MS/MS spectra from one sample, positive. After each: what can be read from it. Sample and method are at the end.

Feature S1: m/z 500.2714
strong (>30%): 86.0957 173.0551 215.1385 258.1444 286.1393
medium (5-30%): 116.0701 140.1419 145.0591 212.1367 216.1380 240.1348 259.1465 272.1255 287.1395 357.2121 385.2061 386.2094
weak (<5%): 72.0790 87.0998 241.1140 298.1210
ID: Likely formula C22H37N5O8 ([M+H]+, ion C22H38N5O8+). RT 180 s.
Peak formulas, by exact mass: 86.0957 C5H12N+ | 116.0701 C5H10NO2+ | 140.1419 C9H18N+ | 173.0551 C6H9N2O4+ | 215.1385 C10H19N2O3+ | 216.1380 C14H18NO+ | 241.1140 C6H17N4O6+ | 258.1444 C11H20N3O4+ | 286.1393 C12H20N3O5+ | 357.2121 C16H29N4O5+ | 385.2061 C17H29N4O6+
Candidates for C22H37N5O8 [M+H]+, with the chance of each: CCC(C)C(NC(=O)CNC(=O)C(N)CC(=O)O)C(=O)NC(C(=O)N1CCCC1C(=O)O)C(C)C (in silico) 12% | something else 88%

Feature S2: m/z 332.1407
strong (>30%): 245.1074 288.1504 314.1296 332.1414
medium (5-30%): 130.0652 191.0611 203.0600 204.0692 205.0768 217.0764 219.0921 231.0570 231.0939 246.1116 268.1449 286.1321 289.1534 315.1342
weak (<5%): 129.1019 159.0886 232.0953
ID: Likely formula C17H18FN3O3 ([M+H]+, ion C17H19FN3O3+). RT 192 s.
Peak formulas, by exact mass: 129.1019 C6H13N2O+ | 191.0611 C10H8FN2O+ | 204.0692 C11H9FN2O+• | 205.0768 C11H10FN2O+ | 217.0764 C12H10FN2O+ | 219.0921 C12H12FN2O+ | 288.1504 C16H19FN3O+ loss of CO2 | 314.1296 C17H17FN3O2+ loss of H2O | 332.1414 C17H19FN3O3+ (precursor)

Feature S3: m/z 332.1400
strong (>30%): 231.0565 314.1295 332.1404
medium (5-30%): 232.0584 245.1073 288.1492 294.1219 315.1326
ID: Ion formula C17H19FN3O3+; adduct and structure open. Likely class: Quinolines and derivatives. RT 205 s.
Peak formulas, by exact mass: 231.0565 C12H8FN2O2+ | 288.1492 C16H19FN3O+ loss of CO2 | 294.1219 C17H16N3O2+ loss of H3FO | 314.1295 C17H17FN3O2+ loss of H2O | 332.1404 C17H19FN3O3+ (precursor)

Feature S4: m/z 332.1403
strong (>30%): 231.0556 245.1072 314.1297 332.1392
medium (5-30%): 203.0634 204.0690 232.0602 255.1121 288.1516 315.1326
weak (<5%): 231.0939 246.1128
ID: Likely formula C17H18FN3O3 ([M+H]+, ion C17H19FN3O3+). Likely class: Quinolines and derivatives. RT 207 s.
Peak formulas, by exact mass: 231.0556 C12H8FN2O2+ | 314.1297 C17H17FN3O2+ loss of H2O | 332.1392 C17H19FN3O3+ (precursor)

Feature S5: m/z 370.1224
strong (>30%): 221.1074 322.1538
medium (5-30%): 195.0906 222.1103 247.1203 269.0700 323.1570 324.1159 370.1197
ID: Likely formula C19H19N3O3S ([M+H]+, ion C19H20N3O3S+). RT 207 s.
Peak formulas, by exact mass: 195.0906 C13H11N2+ | 221.1074 C15H13N2+ | 247.1203 C14H17NO3+• | 322.1538 C19H20N3O2+ loss of OS | 324.1159 C18H18N3OS+ loss of CH2O2 | 370.1197 C19H20N3O3S+ (precursor)
Candidates for C19H19N3O3S [M+H]+, with the chance of each: O=C(O)CN1CCN(C2=Nc3ccccc3S(=O)c3ccccc32)CC1 (in silico) 22% | something else 78%

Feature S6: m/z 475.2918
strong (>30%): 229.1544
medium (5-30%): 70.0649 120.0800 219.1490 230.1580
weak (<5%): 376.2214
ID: Likely formula C25H38N4O5 ([M+H]+, ion C25H39N4O5+). RT 218 s.
Peak formulas, by exact mass: 70.0649 C4H8N+ | 120.0800 C8H10N+ | 219.1490 C13H19N2O+ | 229.1544 C11H21N2O3+ | 376.2214 C20H30N3O4+ loss of C5H9NO
Candidates for C25H38N4O5 [M+H]+, with the chance of each: CCC(C)C(NC(=O)C1CCCN1C(=O)C(Cc1ccccc1)NC(=O)C(N)C(C)C)C(=O)O (in silico) 12% | CC(C)CC(NC(=O)C1CCCN1C(=O)C(Cc1ccccc1)NC(=O)C(N)C(C)C)C(=O)O (in silico) 5% | something else 83%

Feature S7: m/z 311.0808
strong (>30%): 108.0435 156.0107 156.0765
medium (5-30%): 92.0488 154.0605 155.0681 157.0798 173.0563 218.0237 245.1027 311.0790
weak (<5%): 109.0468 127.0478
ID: Ion formula C12H15N4O4S+; adduct and structure open. RT 229 s.
Peak formulas, by exact mass: 92.0488 C6H6N+ | 108.0435 C6H6NO+ | 154.0605 C6H8N3O2+ | 156.0107 C6H6NO2S+ | 156.0765 C6H10N3O2+ | 245.1027 C12H13N4O2+ loss of H2O2S | 311.0790 C12H15N4O4S+ (precursor)

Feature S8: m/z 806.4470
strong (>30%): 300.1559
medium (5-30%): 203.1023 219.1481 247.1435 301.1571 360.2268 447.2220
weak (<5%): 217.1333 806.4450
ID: Likely formula C42H59N7O9 ([M+H]+, ion C42H60N7O9+). RT 233 s.
Peak formulas, by exact mass: 217.1333 C13H17N2O+ | 219.1481 C13H19N2O+ | 247.1435 C14H19N2O2+ | 300.1559 C14H18N7O+ | 360.2268 C20H30N3O3+ | 447.2220 C22H31N4O6+ | 806.4450 C42H60N7O9+ (precursor)

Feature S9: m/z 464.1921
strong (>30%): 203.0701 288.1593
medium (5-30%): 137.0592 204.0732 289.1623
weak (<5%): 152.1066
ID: Likely formula C23H29NO9 ([M+H]+, ion C23H30NO9+). Likely class: Organooxygen compounds. RT 234 s.
Peak formulas, by exact mass: 137.0592 C8H9O2+ | 152.1066 C9H14NO+ | 203.0701 C12H11O3+ | 288.1593 C17H22NO3+
Candidates for C23H29NO9 [M+H]+, with the chance of each: COc1cc(C=CC=CC(=O)N2CCCCC2)ccc1OC1OC(C(=O)O)C(O)C(O)C1O (in silico) 21% | COc1ccc(C=CC=CC(=O)N2CCCCC2)cc1OC1OC(C(=O)O)C(O)C(O)C1O (in silico) 3% | something else 76%

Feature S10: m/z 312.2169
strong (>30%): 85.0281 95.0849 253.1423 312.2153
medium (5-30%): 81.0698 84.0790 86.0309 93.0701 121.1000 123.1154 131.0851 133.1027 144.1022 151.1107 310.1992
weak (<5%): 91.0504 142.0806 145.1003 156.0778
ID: [M+H]+ of CAR 10:2, C17H29NO4 (rule-based lipid annotation). The chain is known only by its carbons and double bonds. RT 236 s.
Peak formulas, by exact mass: 81.0698 C6H9+ | 85.0281 C4H5O2+ | 93.0701 C7H9+ | 95.0849 C7H11+ | 121.1000 C9H13+ | 123.1154 C9H15+ | 131.0851 C10H11+ | 144.1022 C7H14NO2+ | 145.1003 C11H13+ | 151.1107 C10H15O+ | 253.1423 C14H21O4+ loss of C3H9N | 312.2153 C17H30NO4+ (precursor)

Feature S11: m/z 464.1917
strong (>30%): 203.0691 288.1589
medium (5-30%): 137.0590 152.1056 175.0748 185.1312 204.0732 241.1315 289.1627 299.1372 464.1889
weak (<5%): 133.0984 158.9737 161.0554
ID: Likely formula C23H29NO9 ([M+H]+, ion C23H30NO9+). RT 237 s.
Peak formulas, by exact mass: 137.0590 C8H9O2+ | 152.1056 C9H14NO+ | 175.0748 C11H11O2+ | 185.1312 C14H17+ | 203.0691 C12H11O3+ | 288.1589 C17H22NO3+ | 464.1889 C23H30NO9+ (precursor)
Candidates for C23H29NO9 [M+H]+, with the chance of each: COc1cc(C=CC=CC(=O)N2CCCCC2)ccc1OC1OC(C(=O)O)C(O)C(O)C1O (in silico) 21% | COc1ccc(C=CC=CC(=O)N2CCCCC2)cc1OC1OC(C(=O)O)C(O)C(O)C1O (in silico) 3% | something else 76%

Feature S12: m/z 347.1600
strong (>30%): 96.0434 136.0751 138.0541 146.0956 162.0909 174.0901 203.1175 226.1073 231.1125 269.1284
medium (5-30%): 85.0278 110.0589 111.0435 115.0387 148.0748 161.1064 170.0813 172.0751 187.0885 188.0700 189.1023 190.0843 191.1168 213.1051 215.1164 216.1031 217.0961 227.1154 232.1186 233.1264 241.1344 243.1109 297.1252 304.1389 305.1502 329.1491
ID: Tentative composition C18H23N2O5+. RT 262 s.
Peak formulas, by exact mass: 85.0278 C4H5O2+ | 96.0434 C5H6NO+ | 110.0589 C6H8NO+ | 111.0435 C6H7O2+ | 115.0387 C5H7O3+ | 136.0751 C8H10NO+ | 138.0541 C7H8NO2+ | 146.0956 C10H12N+ | 148.0748 C9H10NO+ | 161.1064 C10H13N2+ | 162.0909 C10H12NO+ | 170.0813 C8H12NO3+ | 172.0751 C11H10NO+ | 174.0901 C11H12NO+ | 188.0700 C11H10NO2+ | 189.1023 C11H13N2O+ | 191.1168 C11H15N2O+ | 203.1175 C12H15N2O+ | 215.1164 C13H15N2O+ | 217.0961 C12H13N2O2+ | 226.1073 C11H16NO4+ | 227.1154 C11H17NO4+• | 231.1125 C13H15N2O2+ | 233.1264 C13H17N2O2+ | 243.1109 C14H15N2O2+ | 269.1284 C16H17N2O2+ loss of C2H6O3 | 329.1491 C18H21N2O4+ loss of H2O

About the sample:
Species: Homo sapiens
Acquired on: maXis
Preparation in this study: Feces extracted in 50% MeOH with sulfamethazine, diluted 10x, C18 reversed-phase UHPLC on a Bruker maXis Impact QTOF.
This injection: extract: 50% methanol; clinical group: HIV infection with opioid and methamphetamine addiction; method: C18 RP-UHPLC, Bruker maXis Impact; material: feces; treatment: no buffer
Study: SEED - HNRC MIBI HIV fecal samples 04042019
